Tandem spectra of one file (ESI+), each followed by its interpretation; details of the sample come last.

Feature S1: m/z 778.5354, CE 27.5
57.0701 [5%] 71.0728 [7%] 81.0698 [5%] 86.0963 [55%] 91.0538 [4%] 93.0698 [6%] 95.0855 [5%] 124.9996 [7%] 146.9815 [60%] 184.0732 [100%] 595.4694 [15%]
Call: Ion formula C42H78NNaO8P+; adduct and structure open. Likely class: Glycerophospholipids.
Peaks: 57.0701: C4H9+; 81.0698: C6H9+; 86.0963: C5H12N+; 91.0538: C7H7+; 93.0698: C7H9+; 95.0855: C7H11+; 146.9815: C2H5NaO4P+

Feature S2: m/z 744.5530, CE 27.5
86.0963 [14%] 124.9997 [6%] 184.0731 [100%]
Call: Ion formula C41H79NO8P+; adduct and structure open. Likely class: Glycerophospholipids.
Peaks: 86.0963: C5H12N+; 124.9997: C2H6O4P+

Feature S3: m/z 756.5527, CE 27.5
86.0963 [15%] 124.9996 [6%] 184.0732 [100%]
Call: PC 34:3, C42H78NO8P, [M+H]+; phosphatidylcholine by its class-specific fragments. Sum composition; the individual chains are not resolved.
Peaks: 86.0963: C5H12N+; 124.9996: C2H6O4P+

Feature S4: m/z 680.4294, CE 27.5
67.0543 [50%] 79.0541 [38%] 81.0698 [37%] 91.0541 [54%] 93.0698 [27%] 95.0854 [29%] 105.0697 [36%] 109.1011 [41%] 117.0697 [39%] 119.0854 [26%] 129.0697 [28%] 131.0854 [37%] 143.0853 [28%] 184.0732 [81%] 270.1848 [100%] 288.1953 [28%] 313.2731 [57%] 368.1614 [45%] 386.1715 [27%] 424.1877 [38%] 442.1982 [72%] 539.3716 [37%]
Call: Formula only (level 4): ion C37H63NO8P+; adduct uncertain.
Peaks: 67.0543: C5H7+; 79.0541: C6H7+; 81.0698: C6H9+; 91.0541: C7H7+; 93.0698: C7H9+; 95.0854: C7H11+; 105.0697: C8H9+; 109.1011: C8H13+; 117.0697: C9H9+; 119.0854: C9H11+; 129.0697: C10H9+; 131.0854: C10H11+; 143.0853: C11H11+; 270.1848: C18H24NO+; 288.1953: C18H26NO2+; 313.2731: C19H37O3+; 368.1614: C18H27NO5P+; 386.1715: C18H29NO6P+; 424.1877: C21H31NO6P+; 442.1982: C21H33NO7P+

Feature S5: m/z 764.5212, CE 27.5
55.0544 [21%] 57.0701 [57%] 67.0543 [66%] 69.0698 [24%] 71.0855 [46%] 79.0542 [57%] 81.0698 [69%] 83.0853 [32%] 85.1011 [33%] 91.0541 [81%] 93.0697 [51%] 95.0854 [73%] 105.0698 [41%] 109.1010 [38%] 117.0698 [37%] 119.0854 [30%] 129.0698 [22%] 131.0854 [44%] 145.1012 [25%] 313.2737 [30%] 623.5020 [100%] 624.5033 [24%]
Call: Lipid: PE 38:6 (C43H74NO8P, [M+H]+). Sum composition; the individual chains are not resolved.
Peaks: 55.0544: C4H7+; 57.0701: C4H9+; 67.0543: C5H7+; 69.0698: C5H9+; 71.0855: C5H11+; 79.0542: C6H7+; 81.0698: C6H9+; 83.0853: C6H11+; 85.1011: C6H13+; 91.0541: C7H7+; 93.0697: C7H9+; 95.0854: C7H11+; 105.0698: C8H9+; 109.1010: C8H13+; 117.0698: C9H9+; 119.0854: C9H11+; 129.0698: C10H9+; 131.0854: C10H11+; 145.1012: C11H13+; 313.2737: C19H37O3+; 623.5020: C41H67O4+ (loss of C2H8NO4P)

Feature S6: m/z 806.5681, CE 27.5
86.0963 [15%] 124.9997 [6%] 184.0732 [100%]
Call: PC 38:6, C46H80NO8P, [M+H]+; phosphatidylcholine by its class-specific fragments. Sum composition; the individual chains are not resolved.
Peaks: 86.0963: C5H12N+; 124.9997: C2H6O4P+

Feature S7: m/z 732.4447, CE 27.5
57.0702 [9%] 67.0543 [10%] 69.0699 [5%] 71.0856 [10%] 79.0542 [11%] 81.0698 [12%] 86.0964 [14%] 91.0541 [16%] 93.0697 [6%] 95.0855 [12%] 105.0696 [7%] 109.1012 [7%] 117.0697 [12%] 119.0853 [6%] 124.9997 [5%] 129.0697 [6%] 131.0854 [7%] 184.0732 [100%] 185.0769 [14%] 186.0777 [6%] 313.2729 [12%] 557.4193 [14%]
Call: Formula C37H66NO11P ([M+H]+), rings plus double bonds: 6. No structure assigned.
Peaks: 57.0702: C4H9+; 67.0543: C5H7+; 69.0699: C5H9+; 71.0856: C5H11+; 79.0542: C6H7+; 81.0698: C6H9+; 86.0964: C5H12N+; 91.0541: C7H7+; 93.0697: C7H9+; 95.0855: C7H11+; 105.0696: C8H9+; 109.1012: C8H13+; 117.0697: C9H9+; 119.0853: C9H11+; 124.9997: C2H6O4P+; 129.0697: C10H9+; 131.0854: C10H11+; 313.2729: C19H37O3+; 557.4193: C35H57O5+ (loss of C2H10NO6P)

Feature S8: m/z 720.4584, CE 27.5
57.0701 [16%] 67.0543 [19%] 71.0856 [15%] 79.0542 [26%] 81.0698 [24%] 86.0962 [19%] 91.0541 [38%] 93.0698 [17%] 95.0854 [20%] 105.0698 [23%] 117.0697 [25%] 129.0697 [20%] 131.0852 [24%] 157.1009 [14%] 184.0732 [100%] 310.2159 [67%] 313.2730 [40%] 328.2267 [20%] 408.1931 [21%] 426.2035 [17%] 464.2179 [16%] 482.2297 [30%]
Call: Level 3: PC 32:7 | C40H66NO8P | [M+H]+. Only the total of carbons and double bonds is known.
Peaks: 57.0701: C4H9+; 67.0543: C5H7+; 71.0856: C5H11+; 79.0542: C6H7+; 81.0698: C6H9+; 86.0962: C5H12N+; 91.0541: C7H7+; 93.0698: C7H9+; 95.0854: C7H11+; 105.0698: C8H9+; 117.0697: C9H9+; 129.0697: C10H9+; 131.0852: C10H11+; 157.1009: C12H13+; 310.2159: C21H28NO+; 313.2730: C19H37O3+; 328.2267: C21H30NO2+; 408.1931: C21H31NO5P+; 426.2035: C21H33NO6P+; 464.2179: C24H35NO6P+; 482.2297: C24H37NO7P+

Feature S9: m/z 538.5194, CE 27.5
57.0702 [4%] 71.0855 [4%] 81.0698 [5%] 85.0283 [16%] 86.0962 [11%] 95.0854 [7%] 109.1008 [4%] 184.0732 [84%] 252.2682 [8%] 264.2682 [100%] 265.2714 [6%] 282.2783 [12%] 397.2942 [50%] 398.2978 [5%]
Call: Cer 18:1;O2/16:0, C34H67NO3, [M+H]+; ceramide by its class-specific fragments. Double-bond positions are not determined.
Peaks: 57.0702: C4H9+; 71.0855: C5H11+; 81.0698: C6H9+; 85.0283: C4H5O2+; 95.0854: C7H11+; 109.1008: C8H13+; 252.2682: C17H34N+; 264.2682: C18H34N+; 282.2783: C18H36NO+

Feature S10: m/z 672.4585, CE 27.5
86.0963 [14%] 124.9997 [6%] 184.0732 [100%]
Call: [M+H]+ of PC 28:3, C36H66NO8P (rule-based lipid annotation).
Peaks: 86.0963: C5H12N+; 124.9997: C2H6O4P+

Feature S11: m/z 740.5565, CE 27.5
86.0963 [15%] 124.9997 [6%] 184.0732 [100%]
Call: Level 3: PC O-34:4 | C42H78NO7P | [M+H]+. Sum composition; the individual chains are not resolved.
Peaks: 86.0963: C5H12N+; 124.9997: C2H6O4P+

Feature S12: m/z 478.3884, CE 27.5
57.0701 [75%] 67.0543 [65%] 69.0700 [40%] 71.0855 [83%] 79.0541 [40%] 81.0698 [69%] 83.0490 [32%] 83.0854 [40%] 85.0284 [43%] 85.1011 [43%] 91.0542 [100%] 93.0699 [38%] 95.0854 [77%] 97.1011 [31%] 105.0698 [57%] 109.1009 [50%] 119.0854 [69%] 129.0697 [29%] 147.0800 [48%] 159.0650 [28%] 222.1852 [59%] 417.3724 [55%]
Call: Ion formula C29H52NO4+; adduct and structure open.
Peaks: 57.0701: C4H9+; 67.0543: C5H7+; 69.0700: C5H9+; 71.0855: C5H11+; 79.0541: C6H7+; 81.0698: C6H9+; 83.0490: C5H7O+; 83.0854: C6H11+; 85.0284: C4H5O2+; 85.1011: C6H13+; 91.0542: C7H7+; 93.0699: C7H9+; 95.0854: C7H11+; 97.1011: C7H13+; 105.0698: C8H9+; 109.1009: C8H13+; 119.0854: C9H11+; 129.0697: C10H9+; 147.0800: C10H11O+; 159.0650: C7H11O4+; 222.1852: C14H24NO+; 417.3724: C28H49O2+ (loss of CH3NO2)

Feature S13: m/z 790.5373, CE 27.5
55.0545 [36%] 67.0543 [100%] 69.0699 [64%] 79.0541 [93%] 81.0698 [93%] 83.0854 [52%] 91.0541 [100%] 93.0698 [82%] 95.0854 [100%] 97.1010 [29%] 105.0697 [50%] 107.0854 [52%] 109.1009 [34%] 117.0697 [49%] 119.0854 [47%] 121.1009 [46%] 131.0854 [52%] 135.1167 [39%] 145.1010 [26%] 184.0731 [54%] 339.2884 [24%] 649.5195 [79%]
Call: Ion formula C45H77NO8P+; adduct and structure open. Likely class: Glycerophospholipids.
Peaks: 55.0545: C4H7+; 67.0543: C5H7+; 69.0699: C5H9+; 79.0541: C6H7+; 81.0698: C6H9+; 83.0854: C6H11+; 91.0541: C7H7+; 93.0698: C7H9+; 95.0854: C7H11+; 97.1010: C7H13+; 105.0697: C8H9+; 107.0854: C8H11+; 109.1009: C8H13+; 117.0697: C9H9+; 119.0854: C9H11+; 131.0854: C10H11+; 135.1167: C10H15+; 145.1010: C11H13+; 339.2884: C21H39O3+; 649.5195: C43H69O4+ (loss of C2H8NO4P)

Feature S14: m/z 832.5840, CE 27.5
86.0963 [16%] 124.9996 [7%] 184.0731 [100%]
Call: [M+H]+ of PC 40:7, C48H82NO8P (rule-based lipid annotation). Sum composition; the individual chains are not resolved.
Peaks: 86.0963: C5H12N+; 124.9996: C2H6O4P+

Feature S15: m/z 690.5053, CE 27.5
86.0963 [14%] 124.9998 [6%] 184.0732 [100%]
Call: [M+H]+ of PC 29:1, C37H72NO8P (rule-based lipid annotation).
Peaks: 86.0963: C5H12N+; 124.9998: C2H6O4P+

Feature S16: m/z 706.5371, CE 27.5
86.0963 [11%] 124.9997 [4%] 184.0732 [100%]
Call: Lipid: PC 30:0 (C38H76NO8P, [M+H]+). Sum composition; the individual chains are not resolved.
Peaks: 86.0963: C5H12N+; 124.9997: C2H6O4P+

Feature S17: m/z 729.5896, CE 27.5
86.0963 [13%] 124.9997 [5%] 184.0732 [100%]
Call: C41H82N2O6P+; most likely C41H81N2O6P as [M+H]+. No structure assigned. Likely class: Sphingolipids.
Peaks: 86.0963: C5H12N+; 124.9997: C2H6O4P+

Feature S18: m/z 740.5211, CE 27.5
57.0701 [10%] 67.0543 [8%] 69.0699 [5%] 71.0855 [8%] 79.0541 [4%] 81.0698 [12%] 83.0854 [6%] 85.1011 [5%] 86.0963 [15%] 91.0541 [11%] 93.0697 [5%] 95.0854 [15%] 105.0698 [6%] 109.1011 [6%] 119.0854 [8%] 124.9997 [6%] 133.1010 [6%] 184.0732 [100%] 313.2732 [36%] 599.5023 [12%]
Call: Ion formula C41H75NO8P+; adduct and structure open.
Peaks: 57.0701: C4H9+; 67.0543: C5H7+; 69.0699: C5H9+; 71.0855: C5H11+; 79.0541: C6H7+; 81.0698: C6H9+; 83.0854: C6H11+; 85.1011: C6H13+; 86.0963: C5H12N+; 91.0541: C7H7+; 93.0697: C7H9+; 95.0854: C7H11+; 105.0698: C8H9+; 109.1011: C8H13+; 119.0854: C9H11+; 124.9997: C2H6O4P+; 133.1010: C10H13+; 313.2732: C19H37O3+; 599.5023: C39H67O4+ (loss of C2H8NO4P)

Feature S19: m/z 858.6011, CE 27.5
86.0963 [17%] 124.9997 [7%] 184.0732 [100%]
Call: [M+H]+ of PC 42:8, C50H84NO8P (rule-based lipid annotation). Only the total of carbons and double bonds is known.
Peaks: 86.0963: C5H12N+; 124.9997: C2H6O4P+

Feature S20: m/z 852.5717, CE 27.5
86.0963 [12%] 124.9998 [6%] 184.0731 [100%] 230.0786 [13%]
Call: Ion formula C47H83NO10P+; adduct and structure open. Likely class: Glycerophospholipids.
Peaks: 86.0963: C5H12N+; 124.9998: C2H6O4P+; 230.0786: C6H17NO6P+

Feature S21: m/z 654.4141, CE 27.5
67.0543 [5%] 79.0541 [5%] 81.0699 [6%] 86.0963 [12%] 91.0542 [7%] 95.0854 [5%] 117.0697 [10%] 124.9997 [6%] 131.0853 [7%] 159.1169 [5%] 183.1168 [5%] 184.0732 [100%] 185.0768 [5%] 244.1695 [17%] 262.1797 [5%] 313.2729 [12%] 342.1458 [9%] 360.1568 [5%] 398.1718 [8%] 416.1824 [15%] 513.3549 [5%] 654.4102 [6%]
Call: Precursor ion composition C35H61NO8P+; no structure assigned.
Peaks: 67.0543: C5H7+; 79.0541: C6H7+; 81.0699: C6H9+; 86.0963: C5H12N+; 91.0542: C7H7+; 95.0854: C7H11+; 117.0697: C9H9+; 124.9997: C2H6O4P+; 131.0853: C10H11+; 159.1169: C12H15+; 183.1168: C14H15+; 244.1695: C16H22NO+; 262.1797: C16H24NO2+; 313.2729: C19H37O3+; 342.1458: C16H25NO5P+; 360.1568: C16H27NO6P+; 398.1718: C19H29NO6P+; 416.1824: C19H31NO7P+; 513.3549: C25H54O8P+ (loss of C10H7N); 654.4102: precursor

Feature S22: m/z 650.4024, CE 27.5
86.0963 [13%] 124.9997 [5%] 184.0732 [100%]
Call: [M]+ of PC 24:2;O2, C32H61NO10P.
Peaks: 86.0963: C5H12N+; 124.9997: C2H6O4P+

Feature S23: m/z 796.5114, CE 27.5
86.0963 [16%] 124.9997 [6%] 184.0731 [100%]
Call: Ion formula C43H75NO10P+; adduct and structure open. Likely class: Glycerophospholipids.
Peaks: 86.0963: C5H12N+; 124.9997: C2H6O4P+
Ranked candidates for C43H75NO10P [M]+: CCCc1cc(C)c(CCCCCCCCC(=O)OCC(COP(=O)(O)OCC[N+](C)(C)C)OC(=O)CCCCCCCCc2oc(CCC)c(C)c2C)o1 (in silico) (6%); CCCc1cc(C)c(CCCCCCCCC(=O)OC(COC(=O)CCCCCCCCc2oc(CCC)c(C)c2C)COP(=O)(O)OCC[N+](C)(C)C)o1 (in silico) (5%); other (89%)

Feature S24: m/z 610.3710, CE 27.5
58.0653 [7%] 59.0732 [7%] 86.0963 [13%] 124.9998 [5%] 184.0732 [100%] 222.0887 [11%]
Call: C29H57NO10P+; most likely C29H56NO10P as [M+H]+. No structure assigned. Likely class: Glycerophospholipids.
Peaks: 58.0653: C3H8N+; 86.0963: C5H12N+; 124.9998: C2H6O4P+; 222.0887: C8H17NO4P+

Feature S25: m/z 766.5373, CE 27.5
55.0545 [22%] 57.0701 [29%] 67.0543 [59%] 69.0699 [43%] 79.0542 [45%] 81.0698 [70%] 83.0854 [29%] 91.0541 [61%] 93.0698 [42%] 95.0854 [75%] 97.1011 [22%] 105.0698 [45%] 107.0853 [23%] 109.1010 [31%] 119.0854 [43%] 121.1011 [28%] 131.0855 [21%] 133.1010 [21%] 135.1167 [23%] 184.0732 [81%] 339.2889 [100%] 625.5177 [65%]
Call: Ion formula C43H77NO8P+; adduct and structure open.
Peaks: 55.0545: C4H7+; 57.0701: C4H9+; 67.0543: C5H7+; 69.0699: C5H9+; 79.0542: C6H7+; 81.0698: C6H9+; 83.0854: C6H11+; 91.0541: C7H7+; 93.0698: C7H9+; 95.0854: C7H11+; 97.1011: C7H13+; 105.0698: C8H9+; 107.0853: C8H11+; 109.1010: C8H13+; 119.0854: C9H11+; 131.0855: C10H11+; 133.1010: C10H13+; 135.1167: C10H15+; 339.2889: C21H39O3+; 625.5177: C41H69O4+ (loss of C2H8NO4P)
